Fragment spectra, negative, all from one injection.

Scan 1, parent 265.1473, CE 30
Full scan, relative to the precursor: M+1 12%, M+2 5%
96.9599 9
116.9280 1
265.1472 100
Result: Dodecyl sulfate, CCCCCCCCCCCCOS(=O)(=O)O or a close isomer (C12H26O4S, [M-H]-). RT 6.7 min.
Structure candidates for C12H26O4S [M-H]-, most likely first: Dodecyl sulfate, CCCCCCCCCCCCOS(=O)(=O)O: 0.91; none of these: 0.09

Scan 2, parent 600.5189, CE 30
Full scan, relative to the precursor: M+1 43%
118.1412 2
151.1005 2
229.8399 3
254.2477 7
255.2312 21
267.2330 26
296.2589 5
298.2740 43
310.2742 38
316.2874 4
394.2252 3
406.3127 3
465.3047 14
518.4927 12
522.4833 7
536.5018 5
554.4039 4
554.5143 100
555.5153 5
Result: The ion is C35H70NO6-. Class: Sphingolipids. RT 6.7 min.

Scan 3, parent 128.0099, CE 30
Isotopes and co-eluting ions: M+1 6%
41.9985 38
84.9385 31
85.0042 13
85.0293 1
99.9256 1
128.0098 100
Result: The ion is C3H2N3O3-. RT 6.7 min.

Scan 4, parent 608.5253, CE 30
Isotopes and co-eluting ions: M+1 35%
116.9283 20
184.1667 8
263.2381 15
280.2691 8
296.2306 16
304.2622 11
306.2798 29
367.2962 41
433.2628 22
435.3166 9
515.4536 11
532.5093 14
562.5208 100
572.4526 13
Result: The ion is C37H70NO5-. RT 6.7 min.

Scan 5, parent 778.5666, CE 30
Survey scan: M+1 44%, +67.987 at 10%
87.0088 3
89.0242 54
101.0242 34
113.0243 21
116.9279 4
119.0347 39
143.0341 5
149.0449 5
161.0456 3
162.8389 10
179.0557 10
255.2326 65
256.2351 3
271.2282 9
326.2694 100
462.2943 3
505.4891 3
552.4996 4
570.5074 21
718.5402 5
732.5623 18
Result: The ion is C41H80NO12-. RT 6.7 min.

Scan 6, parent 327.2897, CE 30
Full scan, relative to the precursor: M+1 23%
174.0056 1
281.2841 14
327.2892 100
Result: The ion is C20H39O3-. RT 6.8 min.

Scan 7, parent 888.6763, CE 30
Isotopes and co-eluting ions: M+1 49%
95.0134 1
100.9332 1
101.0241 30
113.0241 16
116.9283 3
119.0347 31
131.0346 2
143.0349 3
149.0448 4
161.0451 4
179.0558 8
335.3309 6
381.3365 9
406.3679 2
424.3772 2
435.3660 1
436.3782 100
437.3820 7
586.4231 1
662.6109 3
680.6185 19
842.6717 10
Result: The ion is C49H94NO12-. RT 6.8 min.

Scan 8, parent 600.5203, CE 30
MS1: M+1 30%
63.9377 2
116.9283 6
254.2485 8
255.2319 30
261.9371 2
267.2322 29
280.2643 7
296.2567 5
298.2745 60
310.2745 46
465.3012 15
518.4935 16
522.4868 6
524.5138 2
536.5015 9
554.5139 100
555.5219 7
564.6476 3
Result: The ion is C35H70NO6-. RT 6.8 min.

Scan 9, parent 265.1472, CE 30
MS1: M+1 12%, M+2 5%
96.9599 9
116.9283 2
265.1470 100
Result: Dodecyl sulfate, CCCCCCCCCCCCOS(=O)(=O)O or a close isomer (C12H26O4S, [M-H]-). Class: Organic sulfuric acids and derivatives. RT 6.8 min.
Structure candidates for C12H26O4S [M-H]-, most likely first: Dodecyl sulfate, CCCCCCCCCCCCOS(=O)(=O)O: 0.91; none of these: 0.09

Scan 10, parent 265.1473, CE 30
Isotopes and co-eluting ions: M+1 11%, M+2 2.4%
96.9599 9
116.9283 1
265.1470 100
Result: Dodecyl sulfate, CCCCCCCCCCCCOS(=O)(=O)O or a close isomer (C12H26O4S, [M-H]-). RT 6.9 min.
Structure candidates for C12H26O4S [M-H]-, most likely first: Dodecyl sulfate, CCCCCCCCCCCCOS(=O)(=O)O: 0.91; none of these: 0.09

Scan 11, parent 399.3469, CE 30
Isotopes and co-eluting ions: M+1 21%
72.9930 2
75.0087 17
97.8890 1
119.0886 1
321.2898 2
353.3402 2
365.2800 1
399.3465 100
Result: The ion is C24H47O4-. RT 6.9 min.

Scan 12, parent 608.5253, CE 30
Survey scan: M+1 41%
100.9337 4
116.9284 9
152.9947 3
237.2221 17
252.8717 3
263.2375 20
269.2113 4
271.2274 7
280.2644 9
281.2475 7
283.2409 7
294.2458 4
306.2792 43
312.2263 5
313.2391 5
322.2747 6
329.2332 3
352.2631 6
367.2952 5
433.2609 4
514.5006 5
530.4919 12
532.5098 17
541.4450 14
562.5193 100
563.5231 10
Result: The ion is C37H70NO5-. RT 6.9 min.

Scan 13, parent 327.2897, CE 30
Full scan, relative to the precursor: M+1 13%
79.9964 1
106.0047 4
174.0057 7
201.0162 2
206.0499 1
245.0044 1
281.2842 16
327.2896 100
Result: The ion is C20H39O3-. RT 6.9 min.

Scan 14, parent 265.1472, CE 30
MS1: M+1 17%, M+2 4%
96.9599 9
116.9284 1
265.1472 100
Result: Dodecyl sulfate, CCCCCCCCCCCCOS(=O)(=O)O or a close isomer (C12H26O4S, [M-H]-). Class: Organic sulfuric acids and derivatives. RT 6.9 min.
Structure candidates for C12H26O4S [M-H]-, most likely first: Dodecyl sulfate, CCCCCCCCCCCCOS(=O)(=O)O: 0.91; none of these: 0.09

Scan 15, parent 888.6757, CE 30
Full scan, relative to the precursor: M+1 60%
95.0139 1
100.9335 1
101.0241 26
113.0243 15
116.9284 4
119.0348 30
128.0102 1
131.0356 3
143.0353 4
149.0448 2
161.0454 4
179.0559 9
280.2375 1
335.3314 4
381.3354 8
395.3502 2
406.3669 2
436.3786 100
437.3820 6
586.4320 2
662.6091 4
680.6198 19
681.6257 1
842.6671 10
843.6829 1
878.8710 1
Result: The ion is C49H94NO12-. RT 7.0 min.

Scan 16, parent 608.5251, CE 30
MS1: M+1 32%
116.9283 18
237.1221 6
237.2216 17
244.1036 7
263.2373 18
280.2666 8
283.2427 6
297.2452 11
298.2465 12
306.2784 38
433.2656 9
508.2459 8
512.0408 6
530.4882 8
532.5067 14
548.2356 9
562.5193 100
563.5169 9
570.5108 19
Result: The ion is C37H70NO5-. Class: Sphingolipids. RT 7.0 min.

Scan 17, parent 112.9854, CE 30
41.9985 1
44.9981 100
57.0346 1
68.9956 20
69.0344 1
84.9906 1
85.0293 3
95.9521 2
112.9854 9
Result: The ion is C2H2NaO4-. Another ion of the same compound would help confirm this. RT 7.0 min.

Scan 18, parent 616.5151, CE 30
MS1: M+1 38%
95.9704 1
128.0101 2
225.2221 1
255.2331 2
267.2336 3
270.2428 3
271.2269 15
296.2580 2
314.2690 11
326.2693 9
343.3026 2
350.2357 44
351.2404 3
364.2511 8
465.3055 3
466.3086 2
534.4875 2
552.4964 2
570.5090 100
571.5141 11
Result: The ion is C35H70NO7-. RT 7.0 min.

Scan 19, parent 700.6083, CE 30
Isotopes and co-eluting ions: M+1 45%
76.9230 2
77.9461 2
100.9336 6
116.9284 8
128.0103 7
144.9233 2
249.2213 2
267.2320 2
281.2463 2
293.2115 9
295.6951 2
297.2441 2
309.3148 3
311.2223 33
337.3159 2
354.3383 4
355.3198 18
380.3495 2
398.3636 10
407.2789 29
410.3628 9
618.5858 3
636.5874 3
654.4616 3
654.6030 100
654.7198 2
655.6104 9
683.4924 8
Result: The ion is C41H82NO7-. RT 7.0 min.

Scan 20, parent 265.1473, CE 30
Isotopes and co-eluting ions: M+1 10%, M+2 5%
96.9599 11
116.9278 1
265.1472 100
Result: Dodecyl sulfate, CCCCCCCCCCCCOS(=O)(=O)O or a close isomer (C12H26O4S, [M-H]-). Class: Organic sulfuric acids and derivatives. RT 7.0 min.
Structure candidates for C12H26O4S [M-H]-, most likely first: Dodecyl sulfate, CCCCCCCCCCCCOS(=O)(=O)O: 0.91; none of these: 0.09

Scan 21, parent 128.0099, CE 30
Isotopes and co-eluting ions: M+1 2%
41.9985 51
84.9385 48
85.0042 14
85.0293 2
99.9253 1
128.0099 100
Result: The ion is C3H2N3O3-. RT 7.0 min.

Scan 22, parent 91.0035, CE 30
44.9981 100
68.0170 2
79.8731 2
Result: The ion is C2H3O4-. RT 7.0 min.

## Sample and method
Organism or sample type: Mus musculus
Acquired on: Thermo Orbitrap Exploris 120
Preparation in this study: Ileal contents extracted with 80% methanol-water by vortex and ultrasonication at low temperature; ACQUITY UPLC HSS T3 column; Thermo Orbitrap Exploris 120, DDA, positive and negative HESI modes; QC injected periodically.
Sample: dose: 24 mg/kg; strain: C57BL/6J; material: ileal contents; time: 8 weeks; treatment: sodium fluoride (gavage); extract: 80% methanol-water
Data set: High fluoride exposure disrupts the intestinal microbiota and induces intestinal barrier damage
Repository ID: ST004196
